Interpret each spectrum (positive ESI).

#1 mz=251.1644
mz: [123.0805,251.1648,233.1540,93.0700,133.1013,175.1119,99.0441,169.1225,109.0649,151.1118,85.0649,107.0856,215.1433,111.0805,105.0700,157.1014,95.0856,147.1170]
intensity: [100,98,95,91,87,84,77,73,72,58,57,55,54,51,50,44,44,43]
ion: [null,"precursor","C15H21O2+ (loss of H2O)","C7H9+",null,"C12H15O+ (loss of C3H8O2)","C5H7O2+","C10H17O2+ (loss of C5H6O)","C7H9O+",null,"C5H9O+","C8H11+","C15H19O+ (loss of 2 H2O)","C7H11O+","C8H9+","C12H13+ (loss of C3H10O3)","C7H11+","C11H15+"]
Composition C15H23O3+; not identified further. Estimated probability 1.00. RT 616 s.

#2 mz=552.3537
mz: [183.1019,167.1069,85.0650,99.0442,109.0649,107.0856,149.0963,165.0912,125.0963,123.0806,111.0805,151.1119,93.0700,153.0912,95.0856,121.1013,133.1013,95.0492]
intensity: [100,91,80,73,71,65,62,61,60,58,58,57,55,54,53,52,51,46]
ion: ["C10H15O3+",null,"C5H9O+","C5H7O2+","C7H9O+","C8H11+",null,null,null,null,"C7H11O+",null,"C7H9+",null,"C7H11+",null,null,"C6H7O+"]
C30H50NO8+; most likely C30H46O8 as [M+NH4]+. No structure assigned. Estimated probability 0.99. RT 622 s.

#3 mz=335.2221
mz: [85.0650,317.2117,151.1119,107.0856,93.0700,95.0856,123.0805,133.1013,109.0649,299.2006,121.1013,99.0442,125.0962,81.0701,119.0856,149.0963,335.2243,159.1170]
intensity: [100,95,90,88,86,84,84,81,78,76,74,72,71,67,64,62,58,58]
ion: [null,"C20H29O3+ (loss of H2O)",null,"C8H11+","C7H9+","C7H11+",null,null,"C7H9O+","C20H27O2+ (loss of 2 H2O)",null,null,null,"C6H9+","C9H11+",null,"precursor","C12H15+"]
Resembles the [M+H-2H2O]+ spectrum of FA 18:2;O3 (m/z 293.2111); the precursor differs by +C2H2O. Ion formula C20H31O4+. The link is tentative. RT 617 s.

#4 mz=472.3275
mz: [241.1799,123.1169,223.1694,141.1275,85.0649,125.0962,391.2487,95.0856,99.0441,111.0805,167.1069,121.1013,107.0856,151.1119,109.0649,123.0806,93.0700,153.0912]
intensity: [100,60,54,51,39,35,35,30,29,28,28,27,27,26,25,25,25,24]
ion: ["C14H25O3+","C9H15+","C14H23O2+","C9H17O+","C5H9O+",null,"C23H35O5+ (loss of C2H11NO2)","C7H11+","C5H7O2+","C7H11O+",null,null,"C8H11+",null,"C7H9O+",null,"C7H9+",null]
C25H46NO7+; most likely C25H42O7 as [M+NH4]+. No structure assigned. Estimated probability 0.98. RT 621 s.

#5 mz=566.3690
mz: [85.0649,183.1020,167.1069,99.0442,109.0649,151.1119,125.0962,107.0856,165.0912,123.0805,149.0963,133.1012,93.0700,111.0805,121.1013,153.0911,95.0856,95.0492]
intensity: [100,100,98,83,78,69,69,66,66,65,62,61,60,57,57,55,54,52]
ion: ["C5H9O+","C10H15O3+",null,"C5H7O2+","C7H9O+",null,null,"C8H11+",null,null,null,null,"C7H9+","C7H11O+",null,null,"C7H11+","C6H7O+"]
C31H52NO8+; most likely C31H48O8 as [M+NH4]+. No structure assigned. Estimated probability 0.97. RT 623 s.

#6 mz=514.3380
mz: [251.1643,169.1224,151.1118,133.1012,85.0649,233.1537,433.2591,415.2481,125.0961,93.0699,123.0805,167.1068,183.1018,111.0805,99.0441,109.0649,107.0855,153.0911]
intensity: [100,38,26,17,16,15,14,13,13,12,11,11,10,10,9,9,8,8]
ion: ["C15H23O3+","C10H17O2+",null,null,"C5H9O+","C15H21O2+","C25H37O6+ (loss of C2H11NO2)","C25H35O5+ (loss of C2H13NO3)",null,"C7H9+",null,null,"C10H15O3+","C7H11O+","C5H7O2+","C7H9O+","C8H11+",null]
C27H48NO8+; most likely C27H44O8 as [M+NH4]+. No structure assigned. Estimated probability 0.97. RT 619 s.

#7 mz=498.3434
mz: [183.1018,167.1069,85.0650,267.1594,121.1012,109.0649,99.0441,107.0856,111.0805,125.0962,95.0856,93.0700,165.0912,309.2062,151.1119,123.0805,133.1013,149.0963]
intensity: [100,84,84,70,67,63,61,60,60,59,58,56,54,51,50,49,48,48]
ion: ["C10H15O3+",null,"C5H9O+","C15H23O4+",null,"C7H9O+","C5H7O2+","C8H11+","C7H11O+",null,"C7H11+","C7H9+",null,"C18H29O4+",null,null,null,null]
C27H48NO7+; most likely C27H44O7 as [M+NH4]+. No structure assigned. Estimated probability 0.96. RT 621 s.

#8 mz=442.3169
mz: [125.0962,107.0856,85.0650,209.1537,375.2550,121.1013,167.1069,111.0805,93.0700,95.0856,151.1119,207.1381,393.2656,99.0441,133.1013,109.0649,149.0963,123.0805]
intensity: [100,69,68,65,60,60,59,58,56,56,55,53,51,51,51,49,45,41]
ion: [null,"C8H11+","C5H9O+","C13H21O2+",null,null,null,"C7H11O+","C7H9+","C7H11+",null,"C13H19O2+",null,"C5H7O2+",null,"C7H9O+",null,null]
C24H44NO6+; most likely C24H40O6 as [M+NH4]+. No structure assigned. Estimated probability 0.94. RT 617 s.

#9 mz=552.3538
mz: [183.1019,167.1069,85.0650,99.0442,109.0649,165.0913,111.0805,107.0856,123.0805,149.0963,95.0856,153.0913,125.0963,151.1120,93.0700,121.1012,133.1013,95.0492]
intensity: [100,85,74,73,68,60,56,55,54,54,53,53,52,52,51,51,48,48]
ion: ["C10H15O3+",null,"C5H9O+","C5H7O2+","C7H9O+",null,"C7H11O+","C8H11+",null,null,"C7H11+",null,null,null,"C7H9+",null,null,"C6H7O+"]
C30H50NO8+; most likely C30H46O8 as [M+NH4]+. No structure assigned. Estimated probability 0.99. RT 617 s.

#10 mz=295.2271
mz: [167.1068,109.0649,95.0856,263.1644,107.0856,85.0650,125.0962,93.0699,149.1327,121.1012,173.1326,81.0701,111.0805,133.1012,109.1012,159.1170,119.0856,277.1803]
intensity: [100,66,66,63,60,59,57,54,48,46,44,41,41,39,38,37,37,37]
ion: [null,"C7H9O+","C7H11+",null,"C8H11+","C5H9O+",null,"C7H9+","C11H17+",null,null,"C6H9+","C7H11O+",null,"C8H13+","C12H15+","C9H11+",null]
Composition C18H31O3+; not identified further. Estimated probability 1.00. RT 617 s.

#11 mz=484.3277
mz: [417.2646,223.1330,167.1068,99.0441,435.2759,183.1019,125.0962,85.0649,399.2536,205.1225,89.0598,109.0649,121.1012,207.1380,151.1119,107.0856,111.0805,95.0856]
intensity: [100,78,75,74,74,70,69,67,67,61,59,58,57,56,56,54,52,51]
ion: ["C25H37O5+ (loss of CH9NO2)","C13H19O3+",null,"C5H7O2+",null,"C10H15O3+",null,"C5H9O+","C25H35O4+ (loss of CH11NO3)","C13H17O2+",null,"C7H9O+",null,"C13H19O2+",null,"C8H11+","C7H11O+","C7H11+"]
C26H46NO7+; most likely C26H42O7 as [M+NH4]+. No structure assigned. Estimated probability 0.93. RT 618 s.

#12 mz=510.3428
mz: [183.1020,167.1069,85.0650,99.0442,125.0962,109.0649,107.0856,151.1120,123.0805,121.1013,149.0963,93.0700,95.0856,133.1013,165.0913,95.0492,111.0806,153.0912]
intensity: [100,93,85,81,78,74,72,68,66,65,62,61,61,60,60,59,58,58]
ion: ["C10H15O3+",null,"C5H9O+","C5H7O2+",null,"C7H9O+","C8H11+",null,null,null,null,"C7H9+","C7H11+",null,null,"C6H7O+","C7H11O+",null]
C28H48NO7+; most likely C28H44O7 as [M+NH4]+. No structure assigned. Estimated probability 0.96. RT 620 s.

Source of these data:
Source given for the study: environmental samples
Instrument: Q Exactive
Study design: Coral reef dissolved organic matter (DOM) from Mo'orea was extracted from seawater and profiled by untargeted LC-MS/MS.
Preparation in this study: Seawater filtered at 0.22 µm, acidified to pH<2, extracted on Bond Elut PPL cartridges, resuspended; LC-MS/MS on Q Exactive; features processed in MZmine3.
Method: Q Exactive LC-MS/MS, PPL extract
Setting: coral reef, Mo'orea
Material: seawater DOM (PPL extract)
Project: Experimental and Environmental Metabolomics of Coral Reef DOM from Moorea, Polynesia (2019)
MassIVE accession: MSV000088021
